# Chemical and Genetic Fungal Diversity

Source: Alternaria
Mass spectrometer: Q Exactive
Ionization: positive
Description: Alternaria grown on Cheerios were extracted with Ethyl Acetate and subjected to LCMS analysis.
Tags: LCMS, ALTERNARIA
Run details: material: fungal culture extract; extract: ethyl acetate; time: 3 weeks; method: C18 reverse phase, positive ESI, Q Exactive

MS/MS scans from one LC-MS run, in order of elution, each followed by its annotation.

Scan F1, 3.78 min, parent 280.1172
big peaks, >40%: 105.0696 [C8H9+], 133.0644 [C9H9O+], 151.0749 [C9H11O2+], 161.0592 [C10H9O2+], 176.0700 [C10H10NO2+], 179.0698 [C10H11O3+], 187.0750 [C12H11O2+ loss of C2H7NO3], 193.0468, 208.0963 [C11H14NO3+ loss of C3H4O2], 261.1115 | mid-size peaks, 10-40%: 148.0389 [C8H6NO2+], 159.0800 [C11H11O+], 202.0856 [C12H12NO2+ loss of C2H6O3], 280.1177 [C14H18NO5+ (precursor)]
-> Composition C14H18NO5+; not identified further. Confidence 0.99.
Structure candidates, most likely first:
- C=C1C(O)C2(C(=O)N1OC)C(=CCC)C=CC(=O)C2O as [M+H]+ 32%
- CCC=C1C=CC(=O)C(O)C12C(=O)N(OC)C1(C)OC21 as [M+H]+ 8%
- CC=CC1C=CC(=O)C(O)C12C(=O)N(OC)C(C)(O)C2O as [M+H-H2O]+ 4%
- none of these 56%

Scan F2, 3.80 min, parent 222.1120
big peaks, >40%: 82.0649 [C5H8N+], 110.0598 [C6H8NO+], 135.0801 [C9H11O+ loss of C3H5NO2], 138.0547 [C7H8NO2+ loss of C5H8O], 180.1013 [C10H14NO2+ loss of C2H2O], 181.0856 [C10H13O3+ loss of C2H3N], 194.1172 [C11H16NO2+ loss of CO], 222.1118 [C12H16NO3+ (precursor)] | mid-size peaks, 10-40%: 97.0884, 117.0696 [C9H9+], 145.0645 [C10H9O+ loss of C2H7NO2], 148.1116 [C10H14N+ loss of C2H2O3], 162.0907 [C10H12NO+ loss of C2H4O2], 163.0750 [C10H11O2+ loss of C2H5NO]
-> Composition C12H16NO3+; not identified further. Confidence 0.99.

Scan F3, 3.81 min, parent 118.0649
big peaks, >40%: 91.0540 [C7H7+ loss of HCN], 118.0649 [C8H8N+ (precursor)] | mid-size peaks, 10-40%: 53.0388 [C4H5+ loss of C4H3N], 95.0489 | small peaks, <10%: 72.0806, 105.0445
-> Composition C8H8N+; not identified further. Confidence 1.00.

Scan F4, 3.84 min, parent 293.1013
big peaks, >40%: 257.0802 [C15H13O4+ loss of 2 H2O] | mid-size peaks, 10-40%: 229.0854 [C14H13O3+ loss of CH2O2 + H2O], 275.0907 [C15H15O5+ loss of H2O] | small peaks, <10%: 201.0906 [C13H13O2+ loss of C2H4O4], 211.0748 [C14H11O2+ loss of CH6O4], 213.0905 [C14H13O2+ loss of CH4O4], 239.0696 [C15H11O3+ loss of 3 H2O], 258.0836
-> [M+H]+, C15H16O6, O(C)c1cc(O)c2c(c1)C1=CC(O)C(O)CC1(C)OC2=O, Altenuene [level 2]

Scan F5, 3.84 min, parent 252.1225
big peaks, >40%: 124.0390 [C6H6NO2+] | mid-size peaks, 10-40%: 111.0802 [C7H11O+], 140.0339 [C6H6NO3+], 216.1014 [C13H14NO2+ loss of 2 H2O], 234.1119 [C13H16NO3+ loss of H2O] | small peaks, <10%: 142.0496 [C6H8NO3+], 179.0699 [C10H11O3+ loss of C3H7NO], 192.0649 [C10H10NO3+ loss of C3H8O]
-> Ion C13H18NO4+, likely [M+H]+ of C13H17NO4; structure open. Confidence 0.77.

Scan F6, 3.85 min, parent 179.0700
big peaks, >40%: 133.0645 [C9H9O+ loss of CH2O2], 161.0593 [C10H9O2+ loss of H2O], 179.0698 [C10H11O3+ (precursor)] | mid-size peaks, 10-40%: 95.0489 [C6H7O+ loss of C4H4O2], 105.0696 [C8H9+ loss of C2H2O3], 107.0489 [C7H7O+ loss of C3H4O2], 119.0489 [C8H7O+ loss of C2H4O2], 135.0437 [C8H7O2+ loss of C2H4O], 137.0594 [C8H9O2+ loss of C2H2O] | small peaks, <10%: 120.0442, 123.0074, 137.0231 [C7H5O3+ loss of C3H6], 151.0750 [C9H11O2+ loss of CO], 162.0634
-> Composition C10H11O3+; not identified further. Confidence 1.00. May be an in-source fragment of F1.

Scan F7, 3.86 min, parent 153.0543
big peaks, >40%: 121.0281 [C7H5O2+ loss of CH4O] | mid-size peaks, 10-40%: 79.0541 [C6H7+ loss of C2H2O3], 85.0282 [C4H5O2+ loss of C4H4O], 97.0646 [C6H9O+ loss of C2O2], 107.0489 [C7H7O+ loss of CH2O2], 110.0598, 125.0594 [C7H9O2+ loss of CO], 135.0438 [C8H7O2+ loss of H2O], 153.0544 [C8H9O3+ (precursor)] | small peaks, <10%: 65.0386 [C5H5+ loss of C3H4O3], 93.0333 [C6H5O+ loss of C2H4O2], 107.0853, 111.0438 [C6H7O2+ loss of C2H2O], 136.0389
-> Composition C8H9O3+; not identified further. Confidence 1.00.

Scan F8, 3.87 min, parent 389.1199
big peaks, >40%: 193.0468 [C8H10NaO4+], 389.1194 [C18H22NaO8+ (precursor)] | mid-size peaks, 10-40%: 219.0623 [C10H12NaO4+], 237.0728 [C10H14NaO5+], 247.1663, 248.1697 | small peaks, <10%: 95.0854 [C7H11+], 178.0493, 179.0696 [C10H11O3+], 194.0499, 249.1726, 319.1082
-> Ion C18H22NaO8+, likely [M+Na]+ of C18H22O8; structure open. Confidence 0.94.

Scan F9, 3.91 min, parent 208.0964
big peaks, >40%: 101.0595 [C5H9O2+], 108.0441 [C6H6NO+], 180.1014 [C10H14NO2+ loss of CO], 208.0963 [C11H14NO3+ (precursor)] | mid-size peaks, 10-40%: 55.0544 [C4H7+], 80.0493 [C5H6N+], 120.0805 [C8H10N+ loss of C3H4O3], 122.0597 [C7H8NO+ loss of C4H6O2], 148.0753 [C9H10NO+ loss of C2H4O2], 149.0957 [C10H13O+ loss of CHNO2], 150.0906 [C9H12NO+ loss of C2H2O2], 162.0908 [C10H12NO+ loss of CH2O2], 167.1062, 176.0702 [C10H10NO2+ loss of CH4O]
-> Composition C11H14NO3+; not identified further. Confidence 0.99.

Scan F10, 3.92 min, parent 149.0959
big peaks, >40%: 93.0697 [C7H9+ loss of C3H4O], 149.0957 [C10H13O+ (precursor)] | mid-size peaks, 10-40%: 55.0180 [C3H3O+ loss of C7H10], 79.0541 [C6H7+ loss of C4H6O], 81.0697 [C6H9+ loss of C4H4O], 91.0540 [C7H7+ loss of C3H6O], 105.0696 [C8H9+ loss of C2H4O], 107.0853 [C8H11+ loss of C2H2O], 121.1009, 131.0852 [C10H11+ loss of H2O] | small peaks, <10%: 67.0542 [C5H7+ loss of C5H6O], 107.0489 [C7H7O+ loss of C3H6], 121.0645 [C8H9O+ loss of C2H4], 132.0886
-> Composition C10H13O+; not identified further. Confidence 1.00.

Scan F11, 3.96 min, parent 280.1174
big peaks, >40%: 105.0697 [C8H9+], 133.0644 [C9H9O+], 161.0592 [C10H9O2+], 176.0701 [C10H10NO2+], 179.0698 [C10H11O3+], 208.0963 [C11H14NO3+ loss of C3H4O2] | mid-size peaks, 10-40%: 148.0388 [C8H6NO2+], 151.0749 [C9H11O2+], 159.0799 [C11H11O+], 161.0954 [C11H13O+], 177.0542 [C10H9O3+], 187.0751 [C12H11O2+ loss of C2H7NO3], 202.0856 [C12H12NO2+ loss of C2H6O3], 280.1188 [C14H18NO5+ (precursor)]
-> Composition C14H18NO5+; not identified further. Confidence 0.99.
Structure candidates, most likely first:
- C=C1C(O)C2(C(=O)N1OC)C(=CCC)C=CC(=O)C2O as [M+H]+ 32%
- CCC=C1C=CC(=O)C(O)C12C(=O)N(OC)C1(C)OC21 as [M+H]+ 8%
- CC=CC1C=CC(=O)C(O)C12C(=O)N(OC)C(C)(O)C2O as [M+H-H2O]+ 4%
- none of these 56%

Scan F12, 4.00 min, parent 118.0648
big peaks, >40%: 91.0540 [C7H7+ loss of HCN], 118.0649 [C8H8N+ (precursor)] | mid-size peaks, 10-40%: 53.0388 [C4H5+ loss of C4H3N], 95.0489 | small peaks, <10%: 72.0806, 105.0445
-> Composition C8H8N+; not identified further. Confidence 1.00.

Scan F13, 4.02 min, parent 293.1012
big peaks, >40%: 257.0802 [C15H13O4+ loss of 2 H2O] | mid-size peaks, 10-40%: 229.0853 [C14H13O3+ loss of CH2O2 + H2O], 275.0908 [C15H15O5+ loss of H2O], 293.0996 [C15H17O6+ (precursor)] | small peaks, <10%: 201.0906 [C13H13O2+ loss of C2H4O4], 213.0904 [C14H13O2+ loss of CH4O4], 231.1012 [C14H15O3+ loss of CH2O3], 239.0696 [C15H11O3+ loss of 3 H2O], 258.0837
-> Putatively Altenuene (C15H16O6, [M+H]+): OC1CC2(C)OC(=O)c3c(O)cc(OC)cc3C2=CC1O

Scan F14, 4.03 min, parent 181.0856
big peaks, >40%: 91.0540 [C7H7+ loss of C3H6O3], 93.0697 [C7H9+ loss of C3H4O3], 121.0645 [C8H9O+ loss of C2H4O2], 181.0854 [C10H13O3+ (precursor)] | mid-size peaks, 10-40%: 55.0180 [C3H3O+], 79.0541 [C6H7+], 95.0489 [C6H7O+ loss of C4H6O2], 97.0282 [C5H5O2+ loss of C5H8O], 103.0540 [C8H7+ loss of C2H6O3], 107.0853 [C8H11+ loss of C2H2O3], 120.0442, 135.0801 [C9H11O+ loss of CH2O2], 139.0750 [C8H11O2+ loss of C2H2O], 163.0751 [C10H11O2+ loss of H2O]
-> Composition C10H13O3+; not identified further. Confidence 1.00.

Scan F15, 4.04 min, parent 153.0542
big peaks, >40%: 121.0281 [C7H5O2+ loss of CH4O] | mid-size peaks, 10-40%: 79.0541 [C6H7+ loss of C2H2O3], 97.0646 [C6H9O+ loss of C2O2], 107.0489 [C7H7O+ loss of CH2O2], 110.0598, 111.0801, 125.0594 [C7H9O2+ loss of CO], 135.0438 [C8H7O2+ loss of H2O], 135.0801, 153.0543 [C8H9O3+ (precursor)] | small peaks, <10%: 85.0282 [C4H5O2+ loss of C4H4O], 93.0333 [C6H5O+ loss of C2H4O2], 107.0853, 111.0438 [C6H7O2+ loss of C2H2O]
-> Composition C8H9O3+; not identified further. Confidence 1.00.

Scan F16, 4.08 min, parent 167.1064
big peaks, >40%: 121.1009, 149.0957 [C10H13O+ loss of H2O] | mid-size peaks, 10-40%: 79.0541 [C6H7+ loss of C4H8O2], 81.0697 [C6H9+ loss of C4H6O2], 93.0697 [C7H9+ loss of C3H6O2], 107.0853 [C8H11+ loss of C2H4O2], 131.0852 [C10H11+ loss of 2 H2O], 167.1062 [C10H15O2+ (precursor)] | small peaks, <10%: 67.0542 [C5H7+], 84.9595, 105.0697 [C8H9+ loss of C2H6O2], 107.0489 [C7H7O+ loss of C3H8O], 121.0646 [C8H9O+ loss of C2H6O], 150.0994
-> Composition C10H15O2+; not identified further. Confidence 1.00.

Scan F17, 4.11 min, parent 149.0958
big peaks, >40%: 93.0697 [C7H9+ loss of C3H4O], 131.0853 [C10H11+ loss of H2O], 149.0958 [C10H13O+ (precursor)] | mid-size peaks, 10-40%: 55.0181 [C3H3O+ loss of C7H10], 79.0541 [C6H7+ loss of C4H6O], 81.0697 [C6H9+ loss of C4H4O], 91.0541 [C7H7+ loss of C3H6O], 105.0697 [C8H9+ loss of C2H4O], 107.0489 [C7H7O+ loss of C3H6], 107.0853 [C8H11+ loss of C2H2O], 121.0646 [C8H9O+ loss of C2H4], 121.1009 | small peaks, <10%: 67.0542 [C5H7+ loss of C5H6O], 103.0540 [C8H7+ loss of C2H6O]
-> Composition C10H13O+; not identified further. Confidence 1.00.

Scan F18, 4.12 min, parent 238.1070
big peaks, >40%: 198.1120 | mid-size peaks, 10-40%: 138.0546 [C7H8NO2+], 153.0906 [C9H13O2+ loss of C3H3NO2], 197.0804 [C10H13O4+ loss of C2H3N], 238.1077 [C12H16NO4+ (precursor)] | small peaks, <10%: 125.0231 [C6H5O3+], 178.0858 [C10H12NO2+ loss of C2H4O2], 181.0855 [C10H13O3+ loss of C2H3NO], 191.1059, 208.1089
-> Composition C12H16NO4+; not identified further. Confidence 0.98.

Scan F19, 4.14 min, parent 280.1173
big peaks, >40%: 105.0697 [C8H9+], 133.0645 [C9H9O+], 151.0750 [C9H11O2+], 161.0593 [C10H9O2+], 176.0702 [C10H10NO2+], 179.0699 [C10H11O3+], 208.0964 [C11H14NO3+ loss of C3H4O2] | mid-size peaks, 10-40%: 148.0389 [C8H6NO2+], 159.0800 [C11H11O+], 161.0955 [C11H13O+], 177.0543 [C10H9O3+], 187.0751 [C12H11O2+ loss of C2H7NO3], 262.1794, 280.1174 [C14H18NO5+ (precursor)]
-> Composition C14H18NO5+; not identified further. Confidence 0.99.

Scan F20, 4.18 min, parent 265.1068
big peaks, >40%: 203.1061 [C13H15O2+ loss of CH2O3] | mid-size peaks, 10-40%: 127.0387 [C6H7O3+], 139.0387 [C7H7O3+] | small peaks, <10%: 83.0489 [C5H7O+], 194.0934, 195.1012 [C11H15O3+ loss of C3H2O2], 204.1096, 247.0960 [C14H15O4+ loss of H2O]
-> Composition C14H17O5+; not identified further. Confidence 1.00.

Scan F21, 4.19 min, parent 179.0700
big peaks, >40%: 95.0489 [C6H7O+ loss of C4H4O2], 133.0645 [C9H9O+ loss of CH2O2], 135.0437 [C8H7O2+ loss of C2H4O], 161.0593 [C10H9O2+ loss of H2O], 179.0699 [C10H11O3+ (precursor)] | mid-size peaks, 10-40%: 105.0697 [C8H9+ loss of C2H2O3], 107.0489 [C7H7O+ loss of C3H4O2], 119.0489 [C8H7O+ loss of C2H4O2], 120.0442, 123.0074, 137.0230 [C7H5O3+ loss of C3H6], 137.0594 [C8H9O2+ loss of C2H2O] | small peaks, <10%: 79.0541 [C6H7+], 151.0750 [C9H11O2+ loss of CO]
-> Composition C10H11O3+; not identified further. Confidence 1.00.

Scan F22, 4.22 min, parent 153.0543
big peaks, >40%: 121.0281 [C7H5O2+ loss of CH4O] | mid-size peaks, 10-40%: 79.0541 [C6H7+ loss of C2H2O3], 85.0282 [C4H5O2+ loss of C4H4O], 97.0646 [C6H9O+ loss of C2O2], 107.0489 [C7H7O+ loss of CH2O2], 110.0598, 125.0594 [C7H9O2+ loss of CO], 135.0438 [C8H7O2+ loss of H2O], 153.0543 [C8H9O3+ (precursor)] | small peaks, <10%: 93.0333 [C6H5O+ loss of C2H4O2], 107.0853, 111.0438 [C6H7O2+ loss of C2H2O], 111.0801, 135.0801
-> Composition C8H9O3+; not identified further. Confidence 1.00.

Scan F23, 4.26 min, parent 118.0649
big peaks, >40%: 91.0540 [C7H7+ loss of HCN], 118.0649 | mid-size peaks, 10-40%: 53.0388 [C4H5+ loss of C4H3N], 95.0489 | small peaks, <10%: 72.0806, 105.0444, 115.0539
-> Composition C8H8N+; not identified further. Confidence 1.00.

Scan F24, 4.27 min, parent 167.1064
big peaks, >40%: 93.0697 [C7H9+ loss of C3H6O2], 107.0853 [C8H11+ loss of C2H4O2], 121.1009, 131.0852 [C10H11+ loss of 2 H2O], 149.0957 [C10H13O+ loss of H2O] | mid-size peaks, 10-40%: 79.0541 [C6H7+ loss of C4H8O2], 81.0697 [C6H9+ loss of C4H6O2], 84.9595, 107.0489 [C7H7O+ loss of C3H8O], 121.0646 [C8H9O+ loss of C2H6O], 149.0595, 167.1062 [C10H15O2+ (precursor)] | small peaks, <10%: 67.0542 [C5H7+], 105.0697 [C8H9+ loss of C2H6O2]
-> Composition C10H15O2+; not identified further. Confidence 1.00.

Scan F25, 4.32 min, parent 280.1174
big peaks, >40%: 105.0697 [C8H9+], 127.0387 [C6H7O3+], 133.0645 [C9H9O+], 161.0593 [C10H9O2+], 176.0702 [C10H10NO2+], 179.0699 [C10H11O3+], 208.0963 [C11H14NO3+ loss of C3H4O2] | mid-size peaks, 10-40%: 95.0853 [C7H11+], 148.0390 [C8H6NO2+], 151.0750 [C9H11O2+], 159.0800 [C11H11O+], 177.0544 [C10H9O3+], 187.0751 [C12H11O2+ loss of C2H7NO3], 202.0859 [C12H12NO2+ loss of C2H6O3]
-> Composition C14H18NO5+; not identified further. Confidence 0.99.
Structure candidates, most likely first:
- C=C1C(O)C2(C(=O)N1OC)C(=CCC)C=CC(=O)C2O as [M+H]+ 32%
- CCC=C1C=CC(=O)C(O)C12C(=O)N(OC)C1(C)OC21 as [M+H]+ 8%
- CC=CC1C=CC(=O)C(O)C12C(=O)N(OC)C(C)(O)C2O as [M+H-H2O]+ 4%
- none of these 56%

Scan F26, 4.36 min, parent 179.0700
big peaks, >40%: 133.0645 [C9H9O+ loss of CH2O2], 135.0438 [C8H7O2+ loss of C2H4O], 161.0593 [C10H9O2+ loss of H2O], 179.0699 [C10H11O3+ (precursor)] | mid-size peaks, 10-40%: 95.0489 [C6H7O+ loss of C4H4O2], 105.0697 [C8H9+ loss of C2H2O3], 107.0489 [C7H7O+ loss of C3H4O2], 119.0489 [C8H7O+ loss of C2H4O2], 120.0442, 137.0231 [C7H5O3+ loss of C3H6], 137.0595 [C8H9O2+ loss of C2H2O] | small peaks, <10%: 91.0540 [C7H7+ loss of C3H4O3], 123.0074, 151.0751 [C9H11O2+ loss of CO]
-> Composition C10H11O3+; not identified further. Confidence 1.00.

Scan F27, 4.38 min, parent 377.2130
big peaks, >40%: 163.0723 [C6H7N6+], 177.0879 [C7H9N6+], 207.0984 [C8H11N6O+] | mid-size peaks, 10-40%: 239.1245, 269.1351, 283.1506 [C11H19N6O3+ loss of C3H10O3] | small peaks, <10%: 178.0919, 208.1020, 253.1402, 301.1615 [C11H21N6O4+ loss of C3H8O2]
-> C14H28N6O6, [M+H]+, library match (level 2). SMILES C(O)N(COC)c1nc(N(COC)COC)nc(N(COC)COC)n1

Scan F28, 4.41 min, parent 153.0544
big peaks, >40%: 121.0282 [C7H5O2+ loss of CH4O] | mid-size peaks, 10-40%: 79.0541 [C6H7+ loss of C2H2O3], 85.0282 [C4H5O2+ loss of C4H4O], 93.0333 [C6H5O+ loss of C2H4O2], 97.0646 [C6H9O+ loss of C2O2], 107.0489 [C7H7O+ loss of CH2O2], 110.0598, 125.0594 [C7H9O2+ loss of CO], 135.0438 [C8H7O2+ loss of H2O], 153.0543 [C8H9O3+ (precursor)] | small peaks, <10%: 65.0386 [C5H5+ loss of C3H4O3], 107.0853, 111.0439 [C6H7O2+ loss of C2H2O], 135.0802
-> Composition C8H9O3+; not identified further. Confidence 1.00.

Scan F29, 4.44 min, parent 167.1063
big peaks, >40%: 107.0853 [C8H11+ loss of C2H4O2], 149.0957 [C10H13O+ loss of H2O] | mid-size peaks, 10-40%: 67.0542 [C5H7+], 79.0541 [C6H7+ loss of C4H8O2], 81.0697 [C6H9+ loss of C4H6O2], 93.0697 [C7H9+ loss of C3H6O2], 121.1009, 131.0852 [C10H11+ loss of 2 H2O], 167.1062 [C10H15O2+ (precursor)] | small peaks, <10%: 84.9595, 105.0696 [C8H9+ loss of C2H6O2], 107.0489 [C7H7O+ loss of C3H8O], 108.0886, 150.0992
-> Composition C10H15O2+; not identified further. Confidence 1.00.

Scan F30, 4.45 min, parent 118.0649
big peaks, >40%: 91.0540 [C7H7+ loss of HCN], 118.0648 | mid-size peaks, 10-40%: 53.0388 [C4H5+ loss of C4H3N], 95.0489 | small peaks, <10%: 60.0445, 72.0806, 105.0445
-> Composition C8H8N+; not identified further. Confidence 1.00.

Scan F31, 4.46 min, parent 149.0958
big peaks, >40%: 93.0697 [C7H9+ loss of C3H4O], 149.0958 [C10H13O+ (precursor)] | mid-size peaks, 10-40%: 55.0180 [C3H3O+ loss of C7H10], 79.0541 [C6H7+ loss of C4H6O], 81.0697 [C6H9+ loss of C4H4O], 91.0541 [C7H7+ loss of C3H6O], 105.0696 [C8H9+ loss of C2H4O], 107.0853 [C8H11+ loss of C2H2O], 121.1009, 131.0853 [C10H11+ loss of H2O] | small peaks, <10%: 67.0542 [C5H7+ loss of C5H6O], 107.0489 [C7H7O+ loss of C3H6], 121.0646 [C8H9O+ loss of C2H4], 132.0887
-> Composition C10H13O+; not identified further. Confidence 1.00.

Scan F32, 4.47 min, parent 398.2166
big peaks, >40%: 107.0853 [C8H11+], 121.1009, 131.0853 [C10H11+], 149.0958 [C10H13O+] | mid-size peaks, 10-40%: 79.0541 [C6H7+], 81.0697 [C6H9+], 93.0697 [C7H9+], 95.0490 [C6H7O+], 105.0697 [C8H9+], 112.0755, 137.0230 [C7H5O3+], 167.1062 [C10H15O2+], 179.0698 [C10H11O3+] | small peaks, <10%: 67.0542 [C5H7+]
-> Ion C20H32NO7+, likely [M+NH4]+ of C20H28O7; structure open. Confidence 0.99.

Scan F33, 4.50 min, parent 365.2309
big peaks, >40%: 189.1633 [C14H21+], 329.2102 [C21H29O3+ loss of 2 H2O], 347.2205 [C21H31O4+ loss of H2O] | mid-size peaks, 10-40%: 95.0489 [C6H7O+], 109.1009 [C8H13+], 119.0853 [C9H11+], 121.1009, 123.0437 [C7H7O2+], 141.0543 [C7H9O3+], 147.1164 [C11H15+], 187.1477 [C14H19+], 221.1164 [C13H17O3+], 311.1990 [C21H27O2+ loss of 3 H2O], 365.2298 [C21H33O5+ (precursor)]
-> Composition C21H33O5+; not identified further. Confidence 1.00.
